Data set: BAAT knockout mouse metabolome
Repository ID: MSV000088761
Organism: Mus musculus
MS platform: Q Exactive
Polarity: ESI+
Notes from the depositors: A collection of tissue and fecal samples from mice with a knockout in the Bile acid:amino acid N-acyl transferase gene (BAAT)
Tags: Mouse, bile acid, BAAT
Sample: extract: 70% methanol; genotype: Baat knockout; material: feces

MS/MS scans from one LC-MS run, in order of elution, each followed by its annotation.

{"Id": 1, "Precursor": 306.2787, "PrecursorCharge": "1+", "RtS": 501, "peak_mz": [50.9002,62.8977,67.0543,69.0695,77.9270,81.0699,98.0598,306.2787], "RelativeIntensity": [3.9,4.5,13.7,4.8,4.1,7.1,18.8,100.0], "ann": ["","","C5H7+","C5H9+","","C6H9+","C5H8NO+","precursor"]}
Result: Ion formula C20H36NO+; adduct and structure open. Confidence 1.00.

{"Id": 2, "Precursor": 324.2894, "PrecursorCharge": "1+", "RtS": 502, "peak_mz": [55.0544,62.0602,67.0543,69.0698,79.0541,81.0697,95.0853,109.1010,324.2889], "RelativeIntensity": [4.1,100.0,13.9,5.9,3.9,14.3,10.5,4.6,19.2], "ann": ["C4H7+","C2H8NO+","C5H7+","C5H9+","","C6H9+","C7H11+","C8H13+","precursor"]}
Result: Lipid NAE 18:2 (C20H37NO2, [M+H]+); chains and positions are not fixed. Confidence 0.99.

{"Id": 3, "Precursor": 524.3708, "PrecursorCharge": "1+", "RtS": 502, "peak_mz": [60.0809,71.0730,86.0963,98.9839,104.1069,124.9996,184.0732,506.3596,524.3708], "RelativeIntensity": [14.4,5.9,42.5,4.5,100.0,29.8,98.9,7.4,40.9], "ann": ["C3H10N+","","C5H12N+","H4O4P+","C5H14NO+","C2H6O4P+","C5H15NO4P+","C26H53NO6P+","precursor"]}
Result: [M+H]+ of LPC 18:0, C26H54NO7P (rule-based lipid annotation).
